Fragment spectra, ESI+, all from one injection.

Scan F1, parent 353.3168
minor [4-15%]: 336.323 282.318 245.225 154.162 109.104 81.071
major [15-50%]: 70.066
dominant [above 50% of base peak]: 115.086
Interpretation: No confident match or formula. Retention 484 s.

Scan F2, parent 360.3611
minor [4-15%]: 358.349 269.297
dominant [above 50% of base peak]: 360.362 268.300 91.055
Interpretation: Cetalkonium, CCCCCCCCCCCCCCCC[N+](C)(C)Cc1ccccc1 or a close isomer (C25H46N, [M]+). Likely class: Benzene and substituted derivatives. Estimated probability 0.95. Retention 497 s.
Possible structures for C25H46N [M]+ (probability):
  Cetalkonium, CCCCCCCCCCCCCCCC[N+](C)(C)Cc1ccccc1: 0.95
  none of these: 0.05
Peak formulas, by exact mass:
  m/z 91.055 C7H7+
  m/z 268.300 C18H38N+ loss of C7H8
  m/z 360.362 C25H46N+ precursor

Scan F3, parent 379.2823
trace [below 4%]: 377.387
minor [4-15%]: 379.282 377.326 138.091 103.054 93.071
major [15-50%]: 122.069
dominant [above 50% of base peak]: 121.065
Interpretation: [M+Na]+ of MG 18:1, C21H40O4. Another ion of the same compound would help confirm this. Estimated probability 0.91. Retention 517 s.
Peak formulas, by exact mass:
  m/z 93.071 C7H9+
  m/z 103.054 C8H7+
  m/z 121.065 C8H9O+
  m/z 379.282 C21H40NaO4+ precursor

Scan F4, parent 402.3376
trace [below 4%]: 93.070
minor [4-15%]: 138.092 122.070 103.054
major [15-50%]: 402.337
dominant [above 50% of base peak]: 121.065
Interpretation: C26H44NO2+; most likely C26H43NO2 as [M+H]+. No structure assigned. Likely class: Phenols. Estimated probability 0.93. Retention 524 s.
Peak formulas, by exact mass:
  m/z 103.054 C8H7+
  m/z 121.065 C8H9O+
  m/z 138.092 C8H12NO+
  m/z 402.337 C26H44NO2+ precursor

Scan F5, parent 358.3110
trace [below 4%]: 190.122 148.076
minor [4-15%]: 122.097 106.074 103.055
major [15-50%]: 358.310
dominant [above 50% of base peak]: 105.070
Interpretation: C24H40NO+; most likely C24H39NO as [M+H]+. No structure assigned. Estimated probability 0.94. Retention 536 s.
Peak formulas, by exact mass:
  m/z 103.055 C8H7+
  m/z 105.070 C8H9+
  m/z 122.097 C8H12N+
  m/z 358.310 C24H40NO+ precursor

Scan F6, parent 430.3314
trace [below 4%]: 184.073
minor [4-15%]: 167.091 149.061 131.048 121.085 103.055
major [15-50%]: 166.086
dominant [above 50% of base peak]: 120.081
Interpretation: C27H44NO3+; most likely C27H43NO3 as [M+H]+. No structure assigned. Likely class: Carboxylic acids and derivatives. Estimated probability 1.00. Retention 537 s.
Peak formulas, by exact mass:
  m/z 103.055 C8H7+
  m/z 120.081 C8H10N+
  m/z 166.086 C9H12NO2+

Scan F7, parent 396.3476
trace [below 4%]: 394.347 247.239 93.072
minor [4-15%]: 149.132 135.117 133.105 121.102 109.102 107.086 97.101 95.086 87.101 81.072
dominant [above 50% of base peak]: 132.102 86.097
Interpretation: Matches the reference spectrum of FA 18:1 amide of leucine: C24H45NO3, ion [M+H]+. Double-bond position and branching are not determined. (N-acyl amide). Retention 539 s.
Peak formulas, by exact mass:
  m/z 86.097 C5H12N+
  m/z 95.086 C7H11+
  m/z 97.101 C7H13+
  m/z 107.086 C8H11+
  m/z 109.102 C8H13+
  m/z 121.102 C9H13+
  m/z 132.102 C6H14NO2+
  m/z 135.117 C10H15+
  m/z 149.132 C11H17+

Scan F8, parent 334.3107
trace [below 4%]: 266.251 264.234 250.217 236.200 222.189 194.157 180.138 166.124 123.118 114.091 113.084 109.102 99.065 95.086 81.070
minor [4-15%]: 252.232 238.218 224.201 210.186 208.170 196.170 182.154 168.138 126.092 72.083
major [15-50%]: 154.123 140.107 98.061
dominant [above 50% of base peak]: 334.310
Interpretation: Composition C22H40NO+; not identified further. Likely class: Pyrrolidines. Estimated probability 1.00. Retention 543 s.
Peak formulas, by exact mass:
  m/z 95.086 C7H11+
  m/z 98.061 C5H8NO+
  m/z 109.102 C8H13+
  m/z 114.091 C6H12NO+
  m/z 126.092 C7H12NO+
  m/z 140.107 C8H14NO+
  m/z 154.123 C9H16NO+
  m/z 168.138 C10H18NO+
  m/z 180.138 C11H18NO+
  m/z 182.154 C11H20NO+
  m/z 196.170 C12H22NO+
  m/z 208.170 C13H22NO+
  m/z 210.186 C13H24NO+
  m/z 224.201 C14H26NO+
  m/z 250.217 C16H28NO+ loss of C6H12
  m/z 252.232 C16H30NO+ loss of C6H10
  m/z 334.310 C22H40NO+ precursor

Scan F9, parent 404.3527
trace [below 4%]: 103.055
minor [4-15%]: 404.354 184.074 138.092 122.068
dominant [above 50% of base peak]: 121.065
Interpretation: C26H46NO2+; most likely C26H45NO2 as [M+H]+. No structure assigned. Likely class: Phenols. Estimated probability 0.99. Retention 551 s.
Peak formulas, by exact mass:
  m/z 121.065 C8H9O+
  m/z 138.092 C8H12NO+
  m/z 404.354 C26H46NO2+ precursor

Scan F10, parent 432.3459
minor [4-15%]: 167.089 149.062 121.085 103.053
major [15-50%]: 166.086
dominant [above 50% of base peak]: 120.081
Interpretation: Level 2: C27H45NO3 | [M+H]+ | CCCCCCCCCCCCCCCCCC(=O)NC(Cc1ccccc1)C(=O)O Chain isomers are possible. Retention 563 s.
Peak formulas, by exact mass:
  m/z 120.081 C8H10N+
  m/z 166.086 C9H12NO2+

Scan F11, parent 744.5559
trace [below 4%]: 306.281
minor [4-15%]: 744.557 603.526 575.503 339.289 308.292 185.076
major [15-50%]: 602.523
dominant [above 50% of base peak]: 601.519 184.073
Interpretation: Composition C41H79NO8P+; not identified further. Likely class: Glycerophospholipids. Estimated probability 0.99. Retention 606 s.
Peak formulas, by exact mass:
  m/z 184.073 C5H15NO4P+
  m/z 339.289 C21H39O3+
  m/z 575.503 C37H67O4+
  m/z 601.519 C39H69O4+
  m/z 744.557 C41H79NO8P+ precursor

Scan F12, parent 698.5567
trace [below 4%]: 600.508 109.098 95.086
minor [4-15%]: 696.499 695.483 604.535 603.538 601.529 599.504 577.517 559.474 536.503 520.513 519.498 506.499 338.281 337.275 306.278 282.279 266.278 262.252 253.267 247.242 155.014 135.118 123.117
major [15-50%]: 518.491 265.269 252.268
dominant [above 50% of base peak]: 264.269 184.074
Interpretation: Fragments are those of a hexosylceramide. Mass fits HexCer 18:1;O2/16:1, C40H75NO8, as [M+H]+. Double-bond positions are not determined. Retention 617 s.
Peak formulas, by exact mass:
  m/z 123.117 C9H15+
  m/z 135.118 C10H15+
  m/z 247.242 C18H31+
  m/z 264.269 C18H34N+
  m/z 337.275 C21H37O3+
  m/z 536.503 C34H66NO3+
  m/z 599.504 C39H67O4+ loss of CH9NO4

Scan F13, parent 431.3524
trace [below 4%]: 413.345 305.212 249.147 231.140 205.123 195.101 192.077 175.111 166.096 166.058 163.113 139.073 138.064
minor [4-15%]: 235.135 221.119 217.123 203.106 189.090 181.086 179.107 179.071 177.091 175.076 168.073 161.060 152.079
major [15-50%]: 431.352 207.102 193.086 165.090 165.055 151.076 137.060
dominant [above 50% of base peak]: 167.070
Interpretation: Ion formula probably C28H47O3+. Estimated probability 0.72. Retention 636 s.
Peak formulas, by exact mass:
  m/z 137.060 C8H9O2+
  m/z 151.076 C9H11O2+
  m/z 161.060 C10H9O2+
  m/z 165.055 C9H9O3+
  m/z 165.090 C10H13O2+
  m/z 167.070 C9H11O3+
  m/z 175.076 C11H11O2+
  m/z 177.091 C11H13O2+
  m/z 179.071 C10H11O3+
  m/z 179.107 C11H15O2+
  m/z 181.086 C10H13O3+
  m/z 189.090 C12H13O2+
  m/z 193.086 C11H13O3+
  m/z 203.106 C13H15O2+
  m/z 207.102 C12H15O3+
  m/z 217.123 C14H17O2+
  m/z 431.352 C28H47O3+ precursor

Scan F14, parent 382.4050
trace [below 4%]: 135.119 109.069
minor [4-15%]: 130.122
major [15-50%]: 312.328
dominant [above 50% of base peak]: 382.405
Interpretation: Composition C25H52NO+; not identified further. Estimated probability 0.92. Retention 638 s.
Possible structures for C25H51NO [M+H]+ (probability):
  amylamine-C20:0, CCCCCCCCCCCCCCCCCCCC(=O)NCCCCC: 0.35
  none of these: 0.65
Peak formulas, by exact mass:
  m/z 130.122 C7H16NO+
  m/z 312.328 C20H42NO+ loss of C5H10
  m/z 382.405 C25H52NO+ precursor

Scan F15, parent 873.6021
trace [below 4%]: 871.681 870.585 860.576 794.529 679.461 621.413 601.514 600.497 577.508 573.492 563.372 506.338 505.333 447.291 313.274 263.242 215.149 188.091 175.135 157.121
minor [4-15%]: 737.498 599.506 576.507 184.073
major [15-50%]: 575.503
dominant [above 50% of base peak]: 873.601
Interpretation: Unassigned. Retention 642 s.

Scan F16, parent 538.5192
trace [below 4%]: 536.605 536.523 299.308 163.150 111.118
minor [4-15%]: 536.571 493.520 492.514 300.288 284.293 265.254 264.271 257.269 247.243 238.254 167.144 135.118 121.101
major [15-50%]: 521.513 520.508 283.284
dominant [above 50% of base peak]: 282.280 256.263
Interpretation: C34H68NO3+; most likely C34H67NO3 as [M+H]+. No structure assigned. Estimated probability 0.98. Retention 643 s.
Peak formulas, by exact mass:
  m/z 121.101 C9H13+
  m/z 135.118 C10H15+
  m/z 167.144 C11H19O+
  m/z 247.243 C18H31+
  m/z 256.263 C16H34NO+
  m/z 265.254 C18H33O+
  m/z 282.280 C18H36NO+
  m/z 492.514 C33H66NO+ loss of CH2O2
  m/z 520.508 C34H66NO2+ loss of H2O

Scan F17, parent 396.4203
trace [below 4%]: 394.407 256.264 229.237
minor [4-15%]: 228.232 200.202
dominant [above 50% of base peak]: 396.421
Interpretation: C26H54NO+; most likely C26H53NO as [M+H]+. No structure assigned. Likely class: Fatty Acyls. Estimated probability 0.94. Retention 647 s.
Possible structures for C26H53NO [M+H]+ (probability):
  N-tetradecyldodecanamide, CCCCCCCCCCCCCCNC(=O)CCCCCCCCCCC: 0.44
  N-dodecyltetradecanamide, CCCCCCCCCCCCCC(=O)NCCCCCCCCCCCC: 0.27
  N-octyloctadecanamide, CCCCCCCCCCCCCCCCCC(=O)NCCCCCCCC: 0.03
  none of these: 0.26
Peak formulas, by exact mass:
  m/z 200.202 C12H26NO+
  m/z 256.264 C16H34NO+
  m/z 396.421 C26H54NO+ precursor

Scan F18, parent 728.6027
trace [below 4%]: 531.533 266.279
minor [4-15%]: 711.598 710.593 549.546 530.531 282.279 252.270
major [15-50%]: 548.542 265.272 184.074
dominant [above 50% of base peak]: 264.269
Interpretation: Level 3: HexCer 18:1;O2/18:0 | C42H81NO8 | [M+H]+. Double-bond positions are not determined. Retention 660 s.
Peak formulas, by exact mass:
  m/z 252.270 C17H34N+
  m/z 264.269 C18H34N+
  m/z 282.279 C18H36NO+
  m/z 530.531 C36H68NO+
  m/z 548.542 C36H70NO2+
  m/z 710.593 C42H80NO7+ loss of H2O

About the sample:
Source given for the study: food metagenome
Instrument: maXis
Study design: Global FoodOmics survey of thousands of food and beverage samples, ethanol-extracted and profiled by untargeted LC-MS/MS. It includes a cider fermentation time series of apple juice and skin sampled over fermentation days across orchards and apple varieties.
Extract: ethanol-water
Method: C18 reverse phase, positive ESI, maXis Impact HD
Material: food
Dataset: GFOP - Food - Plate1-26;28
Accession: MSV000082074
